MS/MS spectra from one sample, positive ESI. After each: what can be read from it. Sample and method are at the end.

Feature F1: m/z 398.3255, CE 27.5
dominant, > 50 %: 85.0283 [C4H5O2+] | major, 15–50 %: 339.2522 [C20H35O4+]; 398.3257 [C23H44NO4+ precursor] | minor, 4–15 %: 60.0810 [C3H10N+]; 237.2208 [C16H29O+]; 255.2311 [C16H31O2+] | trace, ≤ 4 %: 73.0284; 83.0853; 144.1018
Interpretation: CAR 16:1, C23H43NO4, [M+H]+; acylcarnitine by its class-specific fragments. It comes off at 340 s.

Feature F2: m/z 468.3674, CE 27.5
dominant, > 50 %: 85.0283 [C4H5O2+]; 468.3674 [C27H50NO5+ precursor] | major, 15–50 %: 60.0810 [C3H10N+] | minor, 4–15 %: 52.0406; 81.0698 [C6H9+]; 89.0596; 95.0854 [C7H11+]; 109.1008 [C8H13+]; 144.1016 [C7H14NO2+]; 145.0492 [C6H9O4+]; 184.0730 | trace, ≤ 4 %: 57.0702; 67.0542; 69.0699; 83.0855; 97.1011; 103.0387; 104.1067; 121.1010; 123.1168; 133.0856
Interpretation: CAR 20:2;O, C27H49NO5, [M+H]+; acylcarnitine by its class-specific fragments. It comes off at 340 s.

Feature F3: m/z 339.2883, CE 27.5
dominant, > 50 %: 339.2886 [C21H39O3+ precursor] | major, 15–50 %: 57.0338 [C3H5O+]; 57.0702 [C4H9+]; 69.0699 [C5H9+]; 81.0698 [C6H9+]; 83.0854 [C6H11+]; 95.0854 [C7H11+]; 97.1010 [C7H13+]; 109.1011 [C8H13+]; 121.1011 [C9H13+]; 135.1165 [C10H15+] | minor, 4–15 %: 55.0546 [C4H7+]; 67.0543 [C5H7+]; 71.0855 [C5H11+]; 85.1011 [C6H13+]; 93.0697 [C7H9+]; 97.0645 [C6H9O+]; 107.0851 [C8H11+]; 111.0804 [C7H11O+]; 111.1164 [C8H15+]; 123.1163 [C9H15+]; 149.1322 [C11H17+]
Interpretation: The ion is C21H39O3+. May be an in-source fragment. (p = 1.00). It comes off at 340 s.

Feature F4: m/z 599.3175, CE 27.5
dominant, > 50 %: 339.2887 [C21H39O3+] | major, 15–50 %: 155.0100 [C3H8O5P+] | minor, 4–15 %: 81.0698 [C6H9+]; 83.0855 [C6H11+]; 95.0854 [C7H11+]; 98.9839 [H4O4P+]; 184.0729; 265.2518 [C18H33O+] | trace, ≤ 4 %: 67.0543; 69.0699; 97.1011; 109.1011; 121.1008; 135.1166; 173.0205; 247.2415; 261.0360; 317.0629; 340.2921
Interpretation: Ion C27H52O12P+, likely [M+H]+ of C27H51O12P; structure open. Class: Glycerophospholipids. (p = 0.96). It comes off at 341 s.

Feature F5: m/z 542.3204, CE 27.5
dominant, > 50 %: 104.1068 [C5H14NO+]; 483.2473 [C23H41NaO7P+] | major, 15–50 %: 86.0963 [C5H12N+]; 146.9815 [C2H5NaO4P+] | minor, 4–15 %: 337.2731 [C21H37O3+]; 542.3209 [C26H50NNaO7P+ precursor] | trace, ≤ 4 %: 359.2556
Interpretation: Ion C26H50NNaO7P+, likely [M+Na]+ of C26H50NO7P; structure open. Class: Glycerophospholipids. (p = 0.99). It comes off at 341 s.

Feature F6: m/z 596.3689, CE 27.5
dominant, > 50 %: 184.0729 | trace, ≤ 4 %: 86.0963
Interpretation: Lipid LPC 24:6 (C32H54NO7P, [M+H]+); chains and positions are not fixed. (p = 0.99). It comes off at 343 s.

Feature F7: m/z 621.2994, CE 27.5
dominant, > 50 %: 283.0178 [C6H13NaO9P+]; 339.2881 [C21H39O3+]; 441.2375 [C21H39NaO6P+]; 621.2980 [C27H51NaO12P+ precursor] | major, 15–50 %: 104.1069; 184.0732; 265.0077 [C6H11NaO8P+] | minor, 4–15 %: 69.9546; 81.0697 [C6H9+]; 120.9663; 176.9916 [C3H7NaO5P+]; 179.9602; 203.0526 [C6H12NaO6+]; 225.2348; 344.8893; 379.2801 [C21H40NaO4+]; 459.2456; 523.3392
Interpretation: Ion C27H51NaO12P+, likely [M+Na]+ of C27H51O12P; structure open. (p = 0.97). It comes off at 344 s.

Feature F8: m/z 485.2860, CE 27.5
dominant, > 50 %: 313.2728 [C19H37O3+] | minor, 4–15 %: 57.0702; 71.0855; 155.0100 [C3H8O5P+] | trace, ≤ 4 %: 83.0854; 85.1011; 95.0853; 98.9839; 109.1009 [C8H13+]; 173.0204 [C3H10O6P+]; 239.2362 [C16H31O+]; 449.2648 [C22H42O7P+]
Interpretation: C22H45O9P, [M+H]+: LPG 16:0 or an isomer (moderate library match). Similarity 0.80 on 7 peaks. It comes off at 346 s.

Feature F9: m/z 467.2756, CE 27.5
dominant, > 50 %: 313.2728 [C19H37O3+] | major, 15–50 %: 155.0100 [C3H8O5P+] | minor, 4–15 %: 57.0702 [C4H9+]; 71.0855 [C5H11+]; 81.0698 [C6H9+]; 83.0854 [C6H11+]; 85.1010 [C6H13+]; 95.0853 [C7H11+]; 97.1010 [C7H13+]; 98.9839 [H4O4P+]; 109.1010 [C8H13+]; 123.1165 [C9H15+]; 239.2364 [C16H31O+]; 449.2649 [C22H42O7P+] | trace, ≤ 4 %: 57.0338; 69.0699; 136.9995; 211.0358; 257.2471
Interpretation: Ion formula probably C22H44O8P+. (p = 0.68). It comes off at 346 s.

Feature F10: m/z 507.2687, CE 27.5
dominant, > 50 %: 195.0025 [C3H9NaO6P+]; 313.2729 [C19H37O3+]; 507.2690 [C22H45NaO9P+ precursor] | major, 15–50 %: 176.9919 [C3H7NaO5P+]; 415.2208 [C19H37NaO6P+] | minor, 4–15 %: 89.0594 [C4H9O2+]; 133.0856 [C6H13O3+]; 184.0729; 269.0389; 353.2650 [C19H38NaO4+]; 366.2707; 433.2321 [C19H39NaO7P+]; 489.2579 [C22H43NaO8P+] | trace, ≤ 4 %: 57.0701; 71.0854; 72.0806; 81.0697; 85.1011; 95.0855; 104.1067; 115.0362
Interpretation: Lipid LPG 16:0 (C22H45O9P, [M+Na]+); chains and positions are not fixed. (p = 0.92). It comes off at 346 s.

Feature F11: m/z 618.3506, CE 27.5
dominant, > 50 %: 146.9814 [C2H5NaO4P+] | major, 15–50 %: 86.0963 [C5H12N+]; 184.0730; 435.2866; 559.2788 [C29H45NaO7P+] | minor, 4–15 %: 413.3042 [C27H41O3+] | trace, ≤ 4 %: 67.0543; 104.1065; 520.3271; 521.3380
Interpretation: Lipid LPC 24:6 (C32H54NO7P, [M+Na]+); chains and positions are not fixed. Another ion of the same compound would help confirm this. (p = 0.93). It comes off at 346 s.

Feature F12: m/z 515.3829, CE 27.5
dominant, > 50 %: 104.1068 [C5H14NO+]; 184.0730 | minor, 4–15 %: 86.0961 [C5H12N+]; 102.1275 [C6H16N+]; 332.3152 [C19H42NO3+]; 473.1950; 497.3688; 515.3817 [C31H51N2O4+ precursor]
Interpretation: The ion is best explained as C31H51N2O4+. It comes off at 347 s.

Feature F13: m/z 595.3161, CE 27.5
dominant, > 50 %: 184.0730; 261.1261; 497.3391 [C27H49N2O4S+] | minor, 4–15 %: 86.0964 [C5H12N+]; 146.9817; 159.0587 [C6H11N2OS+]; 175.0527 [C6H11N2O2S+]; 183.0410 [C5H12O5P+]; 184.0970 [C9H14NO3+]; 359.1034 [C11H24N2O7PS+] | trace, ≤ 4 %: 104.1070; 142.0862; 243.1146
Interpretation: Ion C27H52N2O8PS+, likely [M+H]+ of C27H51N2O8PS; structure open. (p = 0.93). It comes off at 348 s.
Structure candidates for C27H51N2O8PS [M+H]+, most likely first: CCCCCCC=CCCCCCCCC(=O)SCCNC(=O)CCNC(=O)C(O)C(C)(C)COP(=O)(O)O, p=0.33; none of these, p=0.67

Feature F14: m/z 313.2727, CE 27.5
dominant, > 50 %: 313.2729 [C19H37O3+ precursor] | major, 15–50 %: 57.0702 [C4H9+]; 71.0855 [C5H11+] | minor, 4–15 %: 57.0338 [C3H5O+]; 81.0699 [C6H9+]; 83.0855 [C6H11+]; 85.1011 [C6H13+]; 95.0854 [C7H11+]; 97.1010 [C7H13+]; 109.1010 [C8H13+] | trace, ≤ 4 %: 55.0546 [C4H7+]; 67.0543 [C5H7+]; 69.0699 [C5H9+]; 89.0599; 91.0541 [C7H7+]; 99.1166 [C7H15+]; 111.1165 [C8H15+]; 123.1168 [C9H15+]; 137.1324 [C10H17+]; 239.2360 [C16H31O+]; 257.2467 [C16H33O2+]; 268.2717
Interpretation: The ion is C19H37O3+. (p = 1.00). It comes off at 348 s.

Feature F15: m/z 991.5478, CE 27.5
dominant, > 50 %: 507.2686 | major, 15–50 %: 195.0025 [C3H9NaO6P+] | minor, 4–15 %: 176.9924 [C3H7NaO5P+]; 313.2726 [C19H37O3+]; 415.2225 | trace, ≤ 4 %: 76.8747; 99.0242; 124.8962; 184.0730; 269.0402; 683.9420; 955.7362
Interpretation: The ion is C44H90NaO18P2+. Class: Glycerophospholipids. (p = 0.91). It comes off at 349 s.

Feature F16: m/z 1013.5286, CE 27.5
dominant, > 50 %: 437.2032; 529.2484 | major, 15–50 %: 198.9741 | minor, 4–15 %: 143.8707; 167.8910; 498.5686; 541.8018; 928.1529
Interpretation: No annotation. It comes off at 349 s.

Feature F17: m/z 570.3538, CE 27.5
dominant, > 50 %: 184.0730 | minor, 4–15 %: 86.0963 [C5H12N+]; 104.1068 [C5H14NO+]
Interpretation: Lipid: LPC 22:5 (C30H52NO7P, [M+H]+). It comes off at 350 s.

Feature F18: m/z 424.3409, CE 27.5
dominant, > 50 %: 85.0283 [C4H5O2+] | major, 15–50 %: 365.2679 [C22H37O4+]; 424.3411 [C25H46NO4+ precursor] | minor, 4–15 %: 60.0810 [C3H10N+]; 81.0698 [C6H9+]; 95.0854 [C7H11+]; 109.1010 [C8H13+]; 263.2362 [C18H31O+] | trace, ≤ 4 %: 83.0854; 97.1010; 123.1165; 144.1017; 245.2267
Interpretation: The ion is C25H46NO4+. (p = 1.00). It comes off at 350 s.

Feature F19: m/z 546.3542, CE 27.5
dominant, > 50 %: 184.0730 | major, 15–50 %: 104.1068 [C5H14NO+] | minor, 4–15 %: 86.0963 [C5H12N+] | trace, ≤ 4 %: 528.3442; 546.3547 [C28H53NO7P+ precursor]
Interpretation: Lipid: LPC 20:3 (C28H52NO7P, [M+H]+). It comes off at 350 s.

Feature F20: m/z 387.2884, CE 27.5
dominant, > 50 %: 67.0543 [C5H7+]; 79.0543 [C6H7+]; 81.0698 [C6H9+]; 91.0540 [C7H7+]; 93.0698 [C7H9+]; 95.0854 [C7H11+]; 105.0699 [C8H9+]; 107.0853 [C8H11+]; 119.0855 [C9H11+]; 387.2882 [C25H39O3+ precursor] | major, 15–50 %: 55.0545 [C4H7+]; 57.0338 [C3H5O+]; 69.0698 [C5H9+]; 109.1008 [C8H13+]; 121.1009 [C9H13+]; 129.0542 [C6H9O3+]; 131.0854 [C10H11+]; 133.1008 [C10H13+]; 147.0649; 327.0765 | minor, 4–15 %: 145.1008 [C11H13+]; 183.1161 [C14H15+]
Interpretation: The ion is C25H39O3+. May be an in-source fragment. (p = 1.00). It comes off at 353 s.

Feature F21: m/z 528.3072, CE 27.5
dominant, > 50 %: 387.2883 [C25H39O3+] | minor, 4–15 %: 67.0543 [C5H7+]; 69.0699 [C5H9+]; 79.0541 [C6H7+]; 81.0698 [C6H9+]; 91.0541 [C7H7+]; 93.0698 [C7H9+]; 95.0854 [C7H11+]; 105.0697 [C8H9+]; 107.0853 [C8H11+]; 109.1011 [C8H13+]; 119.0853 [C9H11+]; 121.1010 [C9H13+]; 131.0851 [C10H11+]; 133.1008 [C10H13+]; 145.1008 [C11H13+] | trace, ≤ 4 %: 83.0854; 117.0698; 135.1165; 147.1167; 159.1164; 356.2918
Interpretation: LPE 22:5, C27H46NO7P, [M+H]+; lysophosphatidylethanolamine by its class-specific fragments. It comes off at 354 s.

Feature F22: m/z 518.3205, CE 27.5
dominant, > 50 %: 146.9814 [C2H5NaO4P+]; 313.2728 [C19H37O3+] | major, 15–50 %: 86.0963 [C5H12N+]; 459.2468 [C21H41NaO7P+] | minor, 4–15 %: 518.3206 [C24H50NNaO7P+ precursor] | trace, ≤ 4 %: 57.0701; 71.0855; 95.0853; 104.1068; 164.9921; 257.2457; 335.2544
Interpretation: The ion is C24H50NNaO7P+. (p = 1.00). It comes off at 354 s.

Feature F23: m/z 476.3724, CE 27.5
dominant, > 50 %: 85.0283 [C4H5O2+]; 476.3723 [C29H50NO4+ precursor] | major, 15–50 %: 60.0811 [C3H10N+]; 81.0698 [C6H9+]; 95.0853 [C7H11+]; 121.1010 [C9H13+] | minor, 4–15 %: 52.9301; 67.0543 [C5H7+]; 69.0698 [C5H9+]; 79.0541 [C6H7+]; 83.0857 [C6H11+]; 93.0699 [C7H9+]; 107.0855 [C8H11+]; 109.1011 [C8H13+]; 135.1164 [C10H15+]; 144.1016 [C7H14NO2+]; 149.1321 [C11H17+] | trace, ≤ 4 %: 55.0545; 123.1164; 131.0335 [C5H7O4+]; 147.1164; 163.1481
Interpretation: The ion is C29H50NO4+. Class: Fatty Acyls. (p = 1.00). It comes off at 356 s.

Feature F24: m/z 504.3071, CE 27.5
dominant, > 50 %: 104.1068 [C5H14NO+]; 363.2884 [C23H39O3+] | major, 15–50 %: 86.0963 [C5H12N+]; 181.0257 [C5H10O5P+]; 184.0729; 240.0989 [C8H19NO5P+] | minor, 4–15 %: 67.0543 [C5H7+]; 81.0698 [C6H9+]; 95.0854 [C7H11+]; 109.1008 [C8H13+]; 121.1010 [C9H13+]; 124.9996 [C2H6O4P+] | trace, ≤ 4 %: 56.0379; 57.0337; 60.0810; 69.0700; 93.0696; 107.0855; 135.1163; 332.2963
Interpretation: The ion is C25H47NO7P+. (p = 0.91). It comes off at 356 s.

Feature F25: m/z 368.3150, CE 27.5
dominant, > 50 %: 226.1796 [C13H24NO2+]; 333.2777 [C22H37O2+] | major, 15–50 %: 57.0702 [C4H9+]; 67.0544 [C5H7+]; 69.0699 [C5H9+]; 81.0698 [C6H9+]; 83.0854 [C6H11+]; 95.0854 [C7H11+]; 97.1009 [C7H13+]; 107.0855 [C8H11+]; 109.1010 [C8H13+]; 121.1009 [C9H13+]; 127.1116 [C8H15O+]; 135.1165 [C10H15+]; 163.1474 [C12H19+]; 175.1478 [C13H19+]; 180.1745 [C12H22N+]; 189.1633 [C14H21+] | minor, 4–15 %: 71.0855 [C5H11+]; 93.0698 [C7H9+]; 225.1844 [C14H25O2+]; 315.2676 [C22H35O+]
Interpretation: Ion C22H42NO3+, likely [M+H]+ of C22H41NO3; structure open. (p = 0.76). It comes off at 356 s.

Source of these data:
Mass spectrometer: Thermo Q Exactive Orbitrap
Sample: run type: pooled QC; method: positive mode; genotype: WT; sample source: Heart; treatment: Control Diet; chromatography: Reversed phase; Imtakt Cadenza CD-C18 (150 x 2.1mm, 3um)
Project: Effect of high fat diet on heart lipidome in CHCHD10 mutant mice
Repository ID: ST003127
